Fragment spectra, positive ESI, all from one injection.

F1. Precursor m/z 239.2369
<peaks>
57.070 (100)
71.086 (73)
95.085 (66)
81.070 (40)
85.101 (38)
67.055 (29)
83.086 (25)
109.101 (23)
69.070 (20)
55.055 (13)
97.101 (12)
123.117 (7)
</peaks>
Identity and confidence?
The ion is C16H31O+. Observed at 493 s.
Assigned peaks: m/z 55.055 C4H7+; m/z 57.070 C4H9+; m/z 67.055 C5H7+; m/z 69.070 C5H9+; m/z 71.086 C5H11+; m/z 81.070 C6H9+; m/z 83.086 C6H11+; m/z 85.101 C6H13+; m/z 95.085 C7H11+; m/z 97.101 C7H13+; m/z 109.101 C8H13+; m/z 123.117 C9H15+

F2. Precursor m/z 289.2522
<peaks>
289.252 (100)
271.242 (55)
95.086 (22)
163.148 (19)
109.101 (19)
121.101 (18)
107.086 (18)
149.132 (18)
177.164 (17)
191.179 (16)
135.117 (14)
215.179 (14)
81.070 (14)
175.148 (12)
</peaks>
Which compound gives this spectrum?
The ion is C20H33O+. Observed at 490 s.
Assigned peaks: m/z 81.070 C6H9+; m/z 95.086 C7H11+; m/z 107.086 C8H11+; m/z 109.101 C8H13+; m/z 121.101 C9H13+; m/z 135.117 C10H15+; m/z 149.132 C11H17+; m/z 163.148 C12H19+; m/z 175.148 C13H19+; m/z 177.164 C13H21+; m/z 191.179 C14H23+; m/z 215.179 C16H23+; m/z 271.242 C20H31+; m/z 289.252 C20H33O+ (precursor)

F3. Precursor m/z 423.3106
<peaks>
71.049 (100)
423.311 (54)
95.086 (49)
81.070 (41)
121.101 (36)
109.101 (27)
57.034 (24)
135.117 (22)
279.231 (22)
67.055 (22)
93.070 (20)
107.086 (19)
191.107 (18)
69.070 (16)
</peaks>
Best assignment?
The ion is C25H43O5+. Observed at 488 s.
Assigned peaks: m/z 57.034 C3H5O+; m/z 67.055 C5H7+; m/z 69.070 C5H9+; m/z 71.049 C4H7O+; m/z 81.070 C6H9+; m/z 93.070 C7H9+; m/z 95.086 C7H11+; m/z 107.086 C8H11+; m/z 109.101 C8H13+; m/z 121.101 C9H13+; m/z 135.117 C10H15+; m/z 191.107 C12H15O2+; m/z 279.231 C18H31O2+; m/z 423.311 C25H43O5+ (precursor)

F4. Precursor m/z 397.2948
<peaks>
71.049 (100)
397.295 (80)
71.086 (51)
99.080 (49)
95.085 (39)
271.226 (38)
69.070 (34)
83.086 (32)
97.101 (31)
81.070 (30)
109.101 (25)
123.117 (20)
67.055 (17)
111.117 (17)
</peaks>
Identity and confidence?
The ion is C23H41O5+. Observed at 479 s.
Assigned peaks: m/z 67.055 C5H7+; m/z 69.070 C5H9+; m/z 71.049 C4H7O+; m/z 71.086 C5H11+; m/z 81.070 C6H9+; m/z 83.086 C6H11+; m/z 95.085 C7H11+; m/z 97.101 C7H13+; m/z 99.080 C6H11O+; m/z 109.101 C8H13+; m/z 111.117 C8H15+; m/z 123.117 C9H15+; m/z 271.226 C16H31O3+; m/z 397.295 C23H41O5+ (precursor)

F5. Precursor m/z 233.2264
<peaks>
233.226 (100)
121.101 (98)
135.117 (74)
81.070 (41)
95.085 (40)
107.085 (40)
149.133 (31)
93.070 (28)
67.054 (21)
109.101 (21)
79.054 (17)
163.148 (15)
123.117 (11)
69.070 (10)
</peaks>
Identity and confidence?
The ion is C17H29+. Observed at 492 s.
Assigned peaks: m/z 67.054 C5H7+; m/z 69.070 C5H9+; m/z 79.054 C6H7+; m/z 81.070 C6H9+; m/z 93.070 C7H9+; m/z 95.085 C7H11+; m/z 107.085 C8H11+; m/z 109.101 C8H13+; m/z 121.101 C9H13+; m/z 123.117 C9H15+; m/z 135.117 C10H15+; m/z 149.133 C11H17+; m/z 163.148 C12H19+; m/z 233.226 C17H29+ (precursor)

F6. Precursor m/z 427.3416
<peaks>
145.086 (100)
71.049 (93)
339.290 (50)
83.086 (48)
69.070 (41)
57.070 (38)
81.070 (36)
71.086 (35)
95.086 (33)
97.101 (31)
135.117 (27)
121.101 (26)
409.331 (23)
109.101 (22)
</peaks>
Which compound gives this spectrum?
Tentative composition C25H47O5+. Observed at 498 s.
Assigned peaks: m/z 57.070 C4H9+; m/z 69.070 C5H9+; m/z 71.049 C4H7O+; m/z 71.086 C5H11+; m/z 81.070 C6H9+; m/z 83.086 C6H11+; m/z 95.086 C7H11+; m/z 97.101 C7H13+; m/z 109.101 C8H13+; m/z 121.101 C9H13+; m/z 135.117 C10H15+; m/z 145.086 C7H13O3+; m/z 339.290 C21H39O3+; m/z 409.331 C25H45O4+

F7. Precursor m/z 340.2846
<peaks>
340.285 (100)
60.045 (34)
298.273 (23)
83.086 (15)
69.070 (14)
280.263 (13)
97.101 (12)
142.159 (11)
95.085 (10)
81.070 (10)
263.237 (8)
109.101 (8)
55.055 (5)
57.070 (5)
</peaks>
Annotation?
Likely formula C20H37NO3 ([M+H]+, ion C20H38NO3+). Observed at 477 s.
Assigned peaks: m/z 55.055 C4H7+; m/z 57.070 C4H9+; m/z 60.045 C2H6NO+; m/z 69.070 C5H9+; m/z 81.070 C6H9+; m/z 83.086 C6H11+; m/z 95.085 C7H11+; m/z 97.101 C7H13+; m/z 109.101 C8H13+; m/z 142.159 C9H20N+; m/z 263.237 C18H31O+; m/z 280.263 C18H34NO+; m/z 298.273 C18H36NO2+; m/z 340.285 C20H38NO3+ (precursor)

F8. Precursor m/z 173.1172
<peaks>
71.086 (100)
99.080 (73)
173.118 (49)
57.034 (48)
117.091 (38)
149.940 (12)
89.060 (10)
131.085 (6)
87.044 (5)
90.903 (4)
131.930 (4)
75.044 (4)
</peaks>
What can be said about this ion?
The ion is C9H17O3+. Observed at 489 s.
Assigned peaks: m/z 57.034 C3H5O+; m/z 71.086 C5H11+; m/z 75.044 C3H7O2+; m/z 87.044 C4H7O2+; m/z 89.060 C4H9O2+; m/z 99.080 C6H11O+; m/z 117.091 C6H13O2+; m/z 173.118 C9H17O3+ (precursor)
Possible structures (probability): [(2R)-2,3-dihydroxypropyl] hexanoate, CCCCCC(=O)OCC(O)CO as [M+H-H2O]+, p=0.28; oxiran-2-ylmethyl hexanoate, CCCCCC(=O)OCC1CO1 as [M+H]+, p=0.07; other, p=0.65

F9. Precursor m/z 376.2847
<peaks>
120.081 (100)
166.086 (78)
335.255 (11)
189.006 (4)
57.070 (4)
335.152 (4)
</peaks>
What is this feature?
Level 2: N-Tetradecanoylphenylalanine | C23H37NO3 | [M+H]+ | C(CC)CCCCCCCCCCC(=O)NC(Cc1ccccc1)C(=O)O The spectrum does not place double bonds or branches. Observed at 488 s.
Assigned peaks: m/z 57.070 C4H9+; m/z 120.081 C8H10N+; m/z 166.086 C9H12NO2+

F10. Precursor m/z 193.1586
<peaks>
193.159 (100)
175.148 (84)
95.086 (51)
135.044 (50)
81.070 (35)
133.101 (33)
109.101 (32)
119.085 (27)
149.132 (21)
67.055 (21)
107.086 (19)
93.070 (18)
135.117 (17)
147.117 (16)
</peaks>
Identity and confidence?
The ion is C13H21O+. Observed at 472 s.
Assigned peaks: m/z 67.055 C5H7+; m/z 81.070 C6H9+; m/z 93.070 C7H9+; m/z 95.086 C7H11+; m/z 107.086 C8H11+; m/z 109.101 C8H13+; m/z 119.085 C9H11+; m/z 133.101 C10H13+; m/z 135.117 C10H15+; m/z 147.117 C11H15+; m/z 149.132 C11H17+; m/z 175.148 C13H19+; m/z 193.159 C13H21O+ (precursor)

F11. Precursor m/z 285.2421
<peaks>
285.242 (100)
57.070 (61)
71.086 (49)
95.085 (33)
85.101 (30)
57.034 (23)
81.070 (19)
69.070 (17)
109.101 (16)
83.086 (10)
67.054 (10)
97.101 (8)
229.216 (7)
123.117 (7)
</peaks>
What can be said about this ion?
The ion is C17H33O3+. Observed at 492 s.
Assigned peaks: m/z 57.034 C3H5O+; m/z 57.070 C4H9+; m/z 67.054 C5H7+; m/z 69.070 C5H9+; m/z 71.086 C5H11+; m/z 81.070 C6H9+; m/z 83.086 C6H11+; m/z 85.101 C6H13+; m/z 95.085 C7H11+; m/z 97.101 C7H13+; m/z 109.101 C8H13+; m/z 123.117 C9H15+; m/z 229.216 C14H29O2+; m/z 285.242 C17H33O3+ (precursor)

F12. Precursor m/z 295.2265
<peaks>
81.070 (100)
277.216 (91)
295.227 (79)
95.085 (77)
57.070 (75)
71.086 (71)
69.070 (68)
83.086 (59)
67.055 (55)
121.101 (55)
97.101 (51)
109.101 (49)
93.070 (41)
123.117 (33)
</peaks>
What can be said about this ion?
The ion is C18H31O3+. Observed at 488 s.
Assigned peaks: m/z 57.070 C4H9+; m/z 67.055 C5H7+; m/z 69.070 C5H9+; m/z 71.086 C5H11+; m/z 81.070 C6H9+; m/z 83.086 C6H11+; m/z 93.070 C7H9+; m/z 95.085 C7H11+; m/z 97.101 C7H13+; m/z 109.101 C8H13+; m/z 121.101 C9H13+; m/z 123.117 C9H15+; m/z 277.216 C18H29O2+; m/z 295.227 C18H31O3+ (precursor)

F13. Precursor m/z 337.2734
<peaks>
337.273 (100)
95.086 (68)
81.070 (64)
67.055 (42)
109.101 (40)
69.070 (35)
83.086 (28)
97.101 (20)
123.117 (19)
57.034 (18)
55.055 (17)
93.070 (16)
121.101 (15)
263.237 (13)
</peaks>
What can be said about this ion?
The ion is C21H37O3+. Observed at 480 s.
Assigned peaks: m/z 55.055 C4H7+; m/z 57.034 C3H5O+; m/z 67.055 C5H7+; m/z 69.070 C5H9+; m/z 81.070 C6H9+; m/z 83.086 C6H11+; m/z 93.070 C7H9+; m/z 95.086 C7H11+; m/z 97.101 C7H13+; m/z 109.101 C8H13+; m/z 121.101 C9H13+; m/z 123.117 C9H15+; m/z 263.237 C18H31O+; m/z 337.273 C21H37O3+ (precursor)

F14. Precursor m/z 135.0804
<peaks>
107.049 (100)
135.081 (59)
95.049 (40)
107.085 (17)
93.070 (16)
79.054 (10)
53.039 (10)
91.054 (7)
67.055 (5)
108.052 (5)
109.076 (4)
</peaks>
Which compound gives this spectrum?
The ion is C9H11O+. Likely class: Phenol ethers. Observed at 488 s.
Assigned peaks: m/z 53.039 C4H5+; m/z 67.055 C5H7+; m/z 79.054 C6H7+; m/z 91.054 C7H7+; m/z 93.070 C7H9+; m/z 95.049 C6H7O+; m/z 107.049 C7H7O+; m/z 107.085 C8H11+; m/z 135.081 C9H11O+ (precursor)

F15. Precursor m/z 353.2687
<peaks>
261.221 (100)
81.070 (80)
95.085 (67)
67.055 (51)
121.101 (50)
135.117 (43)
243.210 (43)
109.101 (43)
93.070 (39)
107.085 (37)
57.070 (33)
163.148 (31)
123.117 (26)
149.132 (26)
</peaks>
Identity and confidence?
Lipid MG 18:3 (C21H36O4, [M+H]+); chains and positions are not fixed. Observed at 472 s.
Assigned peaks: m/z 57.070 C4H9+; m/z 67.055 C5H7+; m/z 81.070 C6H9+; m/z 93.070 C7H9+; m/z 95.085 C7H11+; m/z 107.085 C8H11+; m/z 109.101 C8H13+; m/z 121.101 C9H13+; m/z 123.117 C9H15+; m/z 135.117 C10H15+; m/z 149.132 C11H17+; m/z 163.148 C12H19+; m/z 243.210 C18H27+; m/z 261.221 C18H29O+

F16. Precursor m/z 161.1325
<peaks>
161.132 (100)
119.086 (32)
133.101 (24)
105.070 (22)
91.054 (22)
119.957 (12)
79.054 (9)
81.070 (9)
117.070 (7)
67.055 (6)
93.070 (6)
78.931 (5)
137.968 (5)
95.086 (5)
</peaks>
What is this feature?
The ion is C12H17+. Observed at 486 s.
Assigned peaks: m/z 67.055 C5H7+; m/z 79.054 C6H7+; m/z 81.070 C6H9+; m/z 91.054 C7H7+; m/z 93.070 C7H9+; m/z 95.086 C7H11+; m/z 105.070 C8H9+; m/z 117.070 C9H9+; m/z 119.086 C9H11+; m/z 133.101 C10H13+; m/z 161.132 C12H17+ (precursor)
Possible structures for C12H18O [M+H-H2O]+ (probability): CC1(C)C2CC=C(C3(O)CC3)C1C2, p=0.05; 2-ethenyl-6-ethylidenebicyclo[2.2.2]octan-2-ol, C=CC1(O)CC2CCC1C(=CC)C2, p=0.05; other, p=0.90

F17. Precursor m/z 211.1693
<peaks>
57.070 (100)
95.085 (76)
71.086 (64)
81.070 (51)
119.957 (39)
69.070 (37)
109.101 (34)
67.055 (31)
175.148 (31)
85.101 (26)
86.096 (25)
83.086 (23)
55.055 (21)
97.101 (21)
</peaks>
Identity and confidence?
The ion is best explained as C13H23O2+. Observed at 477 s.
Assigned peaks: m/z 55.055 C4H7+; m/z 57.070 C4H9+; m/z 67.055 C5H7+; m/z 69.070 C5H9+; m/z 71.086 C5H11+; m/z 81.070 C6H9+; m/z 83.086 C6H11+; m/z 85.101 C6H13+; m/z 95.085 C7H11+; m/z 97.101 C7H13+; m/z 109.101 C8H13+; m/z 175.148 C13H19+

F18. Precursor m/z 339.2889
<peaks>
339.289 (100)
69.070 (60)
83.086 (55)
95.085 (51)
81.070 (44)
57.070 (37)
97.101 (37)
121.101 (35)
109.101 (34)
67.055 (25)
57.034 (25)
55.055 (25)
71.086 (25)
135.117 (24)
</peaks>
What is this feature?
The ion is C21H39O3+. Observed at 499 s.
Assigned peaks: m/z 55.055 C4H7+; m/z 57.034 C3H5O+; m/z 57.070 C4H9+; m/z 67.055 C5H7+; m/z 69.070 C5H9+; m/z 71.086 C5H11+; m/z 81.070 C6H9+; m/z 83.086 C6H11+; m/z 95.085 C7H11+; m/z 97.101 C7H13+; m/z 109.101 C8H13+; m/z 121.101 C9H13+; m/z 135.117 C10H15+; m/z 339.289 C21H39O3+ (precursor)

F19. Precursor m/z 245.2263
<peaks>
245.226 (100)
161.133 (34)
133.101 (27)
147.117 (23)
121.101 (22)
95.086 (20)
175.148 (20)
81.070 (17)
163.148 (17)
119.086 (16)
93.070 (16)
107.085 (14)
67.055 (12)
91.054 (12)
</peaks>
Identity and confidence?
Precursor ion composition C18H29+; no structure assigned. Observed at 480 s.
Assigned peaks: m/z 67.055 C5H7+; m/z 81.070 C6H9+; m/z 91.054 C7H7+; m/z 93.070 C7H9+; m/z 95.086 C7H11+; m/z 107.085 C8H11+; m/z 119.086 C9H11+; m/z 121.101 C9H13+; m/z 133.101 C10H13+; m/z 147.117 C11H15+; m/z 161.133 C12H17+; m/z 163.148 C12H19+; m/z 175.148 C13H19+; m/z 245.226 C18H29+ (precursor)

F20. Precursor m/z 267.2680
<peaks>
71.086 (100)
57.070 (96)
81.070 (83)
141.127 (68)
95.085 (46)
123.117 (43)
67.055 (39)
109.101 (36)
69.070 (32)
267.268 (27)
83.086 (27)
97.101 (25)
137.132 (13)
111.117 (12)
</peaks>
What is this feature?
The ion is C18H35O+. Observed at 490 s.
Assigned peaks: m/z 57.070 C4H9+; m/z 67.055 C5H7+; m/z 69.070 C5H9+; m/z 71.086 C5H11+; m/z 81.070 C6H9+; m/z 83.086 C6H11+; m/z 95.085 C7H11+; m/z 97.101 C7H13+; m/z 109.101 C8H13+; m/z 111.117 C8H15+; m/z 123.117 C9H15+; m/z 137.132 C10H17+; m/z 141.127 C9H17O+; m/z 267.268 C18H35O+ (precursor)

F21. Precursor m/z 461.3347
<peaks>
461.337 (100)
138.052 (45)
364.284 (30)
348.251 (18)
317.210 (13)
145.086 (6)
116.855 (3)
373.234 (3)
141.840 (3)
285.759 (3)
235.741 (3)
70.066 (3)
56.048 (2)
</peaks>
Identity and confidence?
Likely formula C25H46N2O4 ([M+Na]+, ion C25H46N2NaO4+). Observed at 484 s.
Assigned peaks: m/z 70.066 C4H8N+; m/z 138.052 C5H9NNaO2+; m/z 145.086 C7H13O3+; m/z 317.210 C18H30NaO3+; m/z 348.251 C19H35NNaO3+; m/z 373.234 C21H34NaO4+; m/z 461.337 C25H46N2NaO4+ (precursor)
Possible structures for C25H46N2O4 [M+Na]+ (probability): CCCCCCCCCCCCCCC(=O)NC(C(=O)N1CCCC1C(=O)O)C(C)C (in silico), p=0.05; other, p=0.95

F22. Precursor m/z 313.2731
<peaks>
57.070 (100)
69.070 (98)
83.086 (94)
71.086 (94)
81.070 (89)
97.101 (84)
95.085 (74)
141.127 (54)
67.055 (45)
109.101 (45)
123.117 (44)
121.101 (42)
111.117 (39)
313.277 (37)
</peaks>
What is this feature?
The ion is C19H37O3+. Observed at 488 s.
Assigned peaks: m/z 57.070 C4H9+; m/z 67.055 C5H7+; m/z 69.070 C5H9+; m/z 71.086 C5H11+; m/z 81.070 C6H9+; m/z 83.086 C6H11+; m/z 95.085 C7H11+; m/z 97.101 C7H13+; m/z 109.101 C8H13+; m/z 111.117 C8H15+; m/z 121.101 C9H13+; m/z 123.117 C9H15+; m/z 141.127 C9H17O+; m/z 313.277 C19H37O3+ (precursor)

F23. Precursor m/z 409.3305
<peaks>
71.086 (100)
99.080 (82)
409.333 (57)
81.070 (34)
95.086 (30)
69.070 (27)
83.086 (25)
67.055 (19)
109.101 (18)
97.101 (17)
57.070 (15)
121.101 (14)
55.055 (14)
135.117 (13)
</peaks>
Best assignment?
The ion is C25H45O4+. Likely class: Glycerolipids. Observed at 494 s.
Assigned peaks: m/z 55.055 C4H7+; m/z 57.070 C4H9+; m/z 67.055 C5H7+; m/z 69.070 C5H9+; m/z 71.086 C5H11+; m/z 81.070 C6H9+; m/z 83.086 C6H11+; m/z 95.086 C7H11+; m/z 97.101 C7H13+; m/z 99.080 C6H11O+; m/z 109.101 C8H13+; m/z 121.101 C9H13+; m/z 135.117 C10H15+; m/z 409.333 C25H45O4+ (precursor)

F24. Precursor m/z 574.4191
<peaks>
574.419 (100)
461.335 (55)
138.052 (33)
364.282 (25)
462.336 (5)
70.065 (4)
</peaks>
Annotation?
Likely formula C31H57N3O5 ([M+Na]+, ion C31H57N3NaO5+). Observed at 500 s.
Assigned peaks: m/z 70.065 C4H8N+; m/z 138.052 C5H9NNaO2+; m/z 461.335 C25H46N2NaO4+; m/z 574.419 C31H57N3NaO5+ (precursor)

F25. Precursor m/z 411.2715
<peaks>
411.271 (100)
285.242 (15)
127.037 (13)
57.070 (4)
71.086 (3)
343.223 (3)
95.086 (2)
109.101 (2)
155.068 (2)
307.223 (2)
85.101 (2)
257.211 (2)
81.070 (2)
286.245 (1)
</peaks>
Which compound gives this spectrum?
Likely formula C21H40O6 ([M+Na]+, ion C21H40NaO6+). Likely class: Glycerolipids. Observed at 477 s.
Assigned peaks: m/z 57.070 C4H9+; m/z 71.086 C5H11+; m/z 81.070 C6H9+; m/z 85.101 C6H13+; m/z 95.086 C7H11+; m/z 109.101 C8H13+; m/z 127.037 C4H8NaO3+; m/z 155.068 C6H12NaO3+; m/z 257.211 C15H29O3+; m/z 285.242 C17H33O3+; m/z 411.271 C21H40NaO6+ (precursor)

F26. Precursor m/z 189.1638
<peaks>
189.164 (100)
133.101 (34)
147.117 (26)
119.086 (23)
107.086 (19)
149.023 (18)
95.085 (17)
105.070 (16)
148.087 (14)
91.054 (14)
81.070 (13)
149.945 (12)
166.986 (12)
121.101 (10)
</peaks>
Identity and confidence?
The ion is C14H21+. Observed at 474 s.
Assigned peaks: m/z 81.070 C6H9+; m/z 91.054 C7H7+; m/z 95.085 C7H11+; m/z 105.070 C8H9+; m/z 107.086 C8H11+; m/z 119.086 C9H11+; m/z 121.101 C9H13+; m/z 133.101 C10H13+; m/z 147.117 C11H15+; m/z 189.164 C14H21+ (precursor)

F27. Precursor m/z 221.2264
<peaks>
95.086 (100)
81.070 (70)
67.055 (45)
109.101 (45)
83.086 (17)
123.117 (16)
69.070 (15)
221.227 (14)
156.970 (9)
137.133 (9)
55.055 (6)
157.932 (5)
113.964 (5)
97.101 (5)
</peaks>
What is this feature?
The ion is C16H29+. Observed at 495 s.
Assigned peaks: m/z 55.055 C4H7+; m/z 67.055 C5H7+; m/z 69.070 C5H9+; m/z 81.070 C6H9+; m/z 83.086 C6H11+; m/z 95.086 C7H11+; m/z 97.101 C7H13+; m/z 109.101 C8H13+; m/z 123.117 C9H15+; m/z 137.133 C10H17+; m/z 221.227 C16H29+ (precursor)

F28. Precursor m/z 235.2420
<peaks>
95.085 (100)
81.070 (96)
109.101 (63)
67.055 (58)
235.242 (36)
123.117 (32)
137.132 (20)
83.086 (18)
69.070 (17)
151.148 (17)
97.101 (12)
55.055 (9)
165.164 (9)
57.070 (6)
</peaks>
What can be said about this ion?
The ion is C17H31+. Observed at 471 s.
Assigned peaks: m/z 55.055 C4H7+; m/z 57.070 C4H9+; m/z 67.055 C5H7+; m/z 69.070 C5H9+; m/z 81.070 C6H9+; m/z 83.086 C6H11+; m/z 95.085 C7H11+; m/z 97.101 C7H13+; m/z 109.101 C8H13+; m/z 123.117 C9H15+; m/z 137.132 C10H17+; m/z 151.148 C11H19+; m/z 165.164 C12H21+; m/z 235.242 C17H31+ (precursor)

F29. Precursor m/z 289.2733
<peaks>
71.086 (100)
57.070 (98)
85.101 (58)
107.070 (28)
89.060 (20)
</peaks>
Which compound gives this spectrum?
Likely formula C17H36O3 ([M+H]+, ion C17H37O3+). Observed at 473 s.
Assigned peaks: m/z 57.070 C4H9+; m/z 71.086 C5H11+; m/z 85.101 C6H13+; m/z 107.070 C4H11O3+
Possible structures for C17H36O3 [M+H]+ (probability): 2-(2-tridecoxyethoxy)ethanol, CCCCCCCCCCCCCOCCOCCO, p=0.27; other, p=0.73

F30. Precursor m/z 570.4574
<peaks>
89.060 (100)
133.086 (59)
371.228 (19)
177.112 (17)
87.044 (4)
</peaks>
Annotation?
Likely formula C29H60O9 ([M+NH4]+, ion C29H64NO9+). Likely class: Organooxygen compounds. Observed at 485 s.
Assigned peaks: m/z 87.044 C4H7O2+; m/z 89.060 C4H9O2+; m/z 133.086 C6H13O3+; m/z 177.112 C8H17O4+; m/z 371.228 C16H35O9+
Possible structures for C29H60O9 [M+NH4]+ (probability): CCCCCCCCCCCC(C)OCCOCCOCCOCCOCCOCCOCCOCCO, p=0.26; CCCCCCCCCCCCCOCCOCCOCCOCCOCCOCCOCCOCCO, p=0.14; CCCCCCCCCCC(CC)OCCOCCOCCOCCOCCOCCOCCOCCO (in silico), p=0.04; CCCCCCC(CCCCCC)OCCOCCOCCOCCOCCOCCOCCOCCO (in silico), p=0.03; other, p=0.53

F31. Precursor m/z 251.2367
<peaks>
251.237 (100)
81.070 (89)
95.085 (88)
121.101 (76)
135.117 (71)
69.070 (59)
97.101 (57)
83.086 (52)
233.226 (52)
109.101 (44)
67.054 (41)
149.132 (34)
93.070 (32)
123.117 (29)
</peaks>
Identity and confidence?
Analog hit: FA 18:1 | [M+H-H2O]+ | delta -14.0157 | -CH2. Ion formula C17H31O+. Observed at 487 s.
Assigned peaks: m/z 67.054 C5H7+; m/z 69.070 C5H9+; m/z 81.070 C6H9+; m/z 83.086 C6H11+; m/z 93.070 C7H9+; m/z 95.085 C7H11+; m/z 97.101 C7H13+; m/z 109.101 C8H13+; m/z 121.101 C9H13+; m/z 123.117 C9H15+; m/z 135.117 C10H15+; m/z 149.132 C11H17+; m/z 233.226 C17H29+; m/z 251.237 C17H31O+ (precursor)

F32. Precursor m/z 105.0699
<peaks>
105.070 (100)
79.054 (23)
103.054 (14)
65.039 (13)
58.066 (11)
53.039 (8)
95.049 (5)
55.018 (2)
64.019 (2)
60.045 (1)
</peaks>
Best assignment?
The ion is C8H9+. Observed at 471 s.
Assigned peaks: m/z 53.039 C4H5+; m/z 65.039 C5H5+; m/z 79.054 C6H7+; m/z 105.070 C8H9+ (precursor)

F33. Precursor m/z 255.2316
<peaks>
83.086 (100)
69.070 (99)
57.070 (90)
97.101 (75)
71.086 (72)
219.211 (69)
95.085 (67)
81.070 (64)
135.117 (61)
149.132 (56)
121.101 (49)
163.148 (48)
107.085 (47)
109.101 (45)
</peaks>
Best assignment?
The ion is C16H31O2+. Observed at 497 s.
Assigned peaks: m/z 57.070 C4H9+; m/z 69.070 C5H9+; m/z 71.086 C5H11+; m/z 81.070 C6H9+; m/z 83.086 C6H11+; m/z 95.085 C7H11+; m/z 97.101 C7H13+; m/z 107.085 C8H11+; m/z 109.101 C8H13+; m/z 121.101 C9H13+; m/z 135.117 C10H15+; m/z 219.211 C16H27+

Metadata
Source given for the study: food fermentation metagenome
Mass spectrometer: Q Exactive
Preparation in this study: Cultures extracted with solvent; analysed by C18 reversed-phase UHPLC on a Thermo Q Exactive in positive mode.
Method: C18 RP-UHPLC positive, Q Exactive
Dataset: cheese cultures - Jan 2018
Tags: cheese, bacteria, fungi, untargeted
Accession: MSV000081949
